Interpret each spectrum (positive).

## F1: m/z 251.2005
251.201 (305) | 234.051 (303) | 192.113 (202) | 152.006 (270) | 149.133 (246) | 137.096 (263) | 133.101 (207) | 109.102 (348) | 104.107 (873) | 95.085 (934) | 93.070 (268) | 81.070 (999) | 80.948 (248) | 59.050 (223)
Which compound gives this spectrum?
Composition C16H27O2+; not identified further. Elutes at 255 s.
Fragment ions: m/z 59.050 C3H7O+ (loss of C13H20O); m/z 81.070 C6H9+ (loss of C10H18O2); m/z 93.070 C7H9+ (loss of C9H18O2); m/z 95.085 C7H11+ (loss of C9H16O2); m/z 109.102 C8H13+ (loss of C8H14O2); m/z 133.101 C10H13+ (loss of C6H14O2); m/z 137.096 C9H13O+ (loss of C7H14O); m/z 149.133 C11H17+ (loss of C5H10O2); m/z 251.201 precursor
Chance of each structure for C16H26O2 [M+H]+: 0.16 Sclareolide, CC1(C)CCCC2(C)C1CCC1(C)OC(=O)CC12; 0.08 Methyl isodrimeninol, COC1OCC2=CCC3C(C)(C)CCCC3(C)C21; 0.07 C=C1CCC2C(C)(C)CCCC2(C)C1COC=O; 0.69 other

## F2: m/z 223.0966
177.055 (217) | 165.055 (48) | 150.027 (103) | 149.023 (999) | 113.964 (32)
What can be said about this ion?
[M+H]+ of C12H14O4: Diethyl phthalate, CCOC(=O)c1ccccc1C(=O)OCC. Likely class: Benzene and substituted derivatives. Elutes at 257 s.
Fragment ions: m/z 149.023 C8H5O3+ (loss of C4H10O); m/z 165.055 C9H9O3+ (loss of C3H6O); m/z 177.055 C10H9O3+ (loss of C2H6O)
Chance of each structure for C12H14O4 [M+H]+: 0.92 Diethyl phthalate, CCOC(=O)c1ccccc1C(=O)OCC; 0.08 other

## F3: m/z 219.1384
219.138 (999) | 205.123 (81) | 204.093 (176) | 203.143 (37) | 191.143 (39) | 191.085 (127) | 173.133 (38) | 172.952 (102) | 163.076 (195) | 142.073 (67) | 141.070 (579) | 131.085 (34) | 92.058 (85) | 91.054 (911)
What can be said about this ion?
Composition C14H19O2+; not identified further. Elutes at 260 s.
Fragment ions: m/z 91.054 C7H7+ (loss of C7H12O2); m/z 141.070 C11H9+ (loss of C3H10O2); m/z 163.076 C10H11O2+ (loss of C4H8); m/z 173.133 C13H17+ (loss of CH2O2); m/z 191.143 C13H19O+ (loss of CO); m/z 205.123 C13H17O2+ (loss of CH2); m/z 219.138 precursor

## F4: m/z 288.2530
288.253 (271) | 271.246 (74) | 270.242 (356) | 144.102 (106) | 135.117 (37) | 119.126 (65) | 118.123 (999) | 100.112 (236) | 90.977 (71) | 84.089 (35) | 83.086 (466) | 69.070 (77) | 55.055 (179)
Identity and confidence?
Ion C16H34NO3+, likely [M+H]+ of C16H33NO3; structure open. Elutes at 268 s.
Fragment ions: m/z 55.055 C4H7+; m/z 69.070 C5H9+; m/z 83.086 C6H11+; m/z 100.112 C6H14N+ (loss of C10H20O3); m/z 118.123 C6H16NO+ (loss of C10H18O2); m/z 144.102 C7H14NO2+ (loss of C9H20O); m/z 270.242 C16H32NO2+ (loss of H2O); m/z 288.253 precursor

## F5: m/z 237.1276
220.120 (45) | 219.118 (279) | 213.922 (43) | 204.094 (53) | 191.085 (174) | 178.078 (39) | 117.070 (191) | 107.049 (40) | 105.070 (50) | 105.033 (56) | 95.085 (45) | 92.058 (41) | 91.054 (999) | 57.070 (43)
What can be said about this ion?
Composition C17H17O+; not identified further. Elutes at 270 s.
Fragment ions: m/z 57.070 C4H9+ (loss of C13H8O); m/z 91.054 C7H7+ (loss of C10H10O); m/z 95.085 C7H11+ (loss of C10H6O); m/z 105.033 C7H5O+ (loss of C10H12); m/z 105.070 C8H9+ (loss of C9H8O); m/z 107.049 C7H7O+ (loss of C10H10); m/z 117.070 C9H9+ (loss of C8H8O); m/z 191.085 C15H11+ (loss of C2H6O); m/z 219.118 C17H15+ (loss of H2O)

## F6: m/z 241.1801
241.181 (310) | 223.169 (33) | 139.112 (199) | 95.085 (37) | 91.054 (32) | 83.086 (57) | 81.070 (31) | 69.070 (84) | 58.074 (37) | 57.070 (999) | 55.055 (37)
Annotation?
Composition C14H25O3+; not identified further. Elutes at 273 s.
Fragment ions: m/z 57.070 C4H9+ (loss of C10H16O3); m/z 69.070 C5H9+ (loss of C9H16O3); m/z 83.086 C6H11+ (loss of C8H14O3); m/z 139.112 C9H15O+ (loss of C5H10O2); m/z 241.181 precursor

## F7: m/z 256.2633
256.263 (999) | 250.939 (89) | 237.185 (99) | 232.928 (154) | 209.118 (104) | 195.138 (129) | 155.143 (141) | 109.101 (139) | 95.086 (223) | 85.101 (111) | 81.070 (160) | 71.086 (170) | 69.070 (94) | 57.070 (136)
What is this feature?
Composition C16H34NO+; not identified further. Elutes at 274 s.
Fragment ions: m/z 57.070 C4H9+ (loss of C12H25NO); m/z 69.070 C5H9+ (loss of C11H25NO); m/z 71.086 C5H11+ (loss of C11H23NO); m/z 81.070 C6H9+ (loss of C10H25NO); m/z 85.101 C6H13+ (loss of C10H21NO); m/z 95.086 C7H11+ (loss of C9H23NO); m/z 109.101 C8H13+ (loss of C8H21NO); m/z 155.143 C10H19O+ (loss of C6H15N); m/z 256.263 precursor

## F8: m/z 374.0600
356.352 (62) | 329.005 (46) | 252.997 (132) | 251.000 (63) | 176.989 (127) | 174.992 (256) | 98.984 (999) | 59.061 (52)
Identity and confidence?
Unassigned. Elutes at 277 s.

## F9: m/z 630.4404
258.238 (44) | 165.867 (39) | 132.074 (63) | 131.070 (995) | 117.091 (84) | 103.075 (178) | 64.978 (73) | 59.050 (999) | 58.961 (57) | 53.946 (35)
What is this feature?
Ion C30H64NO12+, likely [M+NH4]+ of C30H60O12; structure open. Elutes at 279 s.
Fragment ions: m/z 59.050 C3H7O+; m/z 103.075 C5H11O2+; m/z 117.091 C6H13O2+; m/z 131.070 C6H11O3+
Chance of each structure for C30H60O12 [M+NH4]+: 0.11 CC(O)COC(C)COC(C)COC(C)COC(C)COC(C)COC(C)COC(C)COC(C)COC(C)C(=O)O (in silico); 0.04 CC(O)COC(C)COC(C)COC(C)COC(C)COC(C)COC(C)COC(C)COC(C)COCCC(=O)O; 0.85 other

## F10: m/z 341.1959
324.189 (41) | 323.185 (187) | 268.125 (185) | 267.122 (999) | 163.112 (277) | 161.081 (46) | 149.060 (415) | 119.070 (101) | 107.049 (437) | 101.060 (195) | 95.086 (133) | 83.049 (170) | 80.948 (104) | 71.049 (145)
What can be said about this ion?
Composition C18H29O6+; not identified further. Likely class: Benzene and substituted derivatives. Elutes at 281 s.
Fragment ions: m/z 71.049 C4H7O+; m/z 83.049 C5H7O+; m/z 95.086 C7H11+; m/z 101.060 C5H9O2+; m/z 107.049 C7H7O+; m/z 119.070 C5H11O3+; m/z 149.060 C9H9O2+ (loss of C9H20O4); m/z 161.081 C7H13O4+ (loss of C11H16O2); m/z 163.112 C11H15O+ (loss of C7H14O5); m/z 267.122 C14H19O5+ (loss of C4H10O); m/z 323.185 C18H27O5+ (loss of H2O)

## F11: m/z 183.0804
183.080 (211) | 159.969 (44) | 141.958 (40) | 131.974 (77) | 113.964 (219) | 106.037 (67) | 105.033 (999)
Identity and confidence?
[M+H]+ of C13H10O: Benzophenone, O=C(c1ccccc1)c1ccccc1. Likely class: Benzene and substituted derivatives. Elutes at 282 s.
Fragment ions: m/z 105.033 C7H5O+ benzoyl; m/z 183.080 precursor
Chance of each structure for C13H10O [M+H]+: 0.94 Benzophenone, O=C(c1ccccc1)c1ccccc1; 0.06 other

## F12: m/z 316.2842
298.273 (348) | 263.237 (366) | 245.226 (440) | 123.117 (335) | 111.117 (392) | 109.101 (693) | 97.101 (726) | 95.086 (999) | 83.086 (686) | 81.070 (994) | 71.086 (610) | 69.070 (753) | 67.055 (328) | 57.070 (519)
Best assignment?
Composition C18H38NO3+; not identified further. Elutes at 285 s.
Fragment ions: m/z 57.070 C4H9+; m/z 67.055 C5H7+; m/z 69.070 C5H9+; m/z 71.086 C5H11+; m/z 81.070 C6H9+; m/z 83.086 C6H11+; m/z 95.086 C7H11+; m/z 97.101 C7H13+; m/z 109.101 C8H13+; m/z 111.117 C8H15+; m/z 123.117 C9H15+ (loss of C9H23NO3); m/z 245.226 C18H29+ (loss of H9NO3); m/z 263.237 C18H31O+ (loss of 2 H2O + NH3); m/z 298.273 C18H36NO2+ (loss of H2O)

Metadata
Mass spectrometer: Q Exactive
This injection: run type: blank
Dataset: ONR MouseStudy
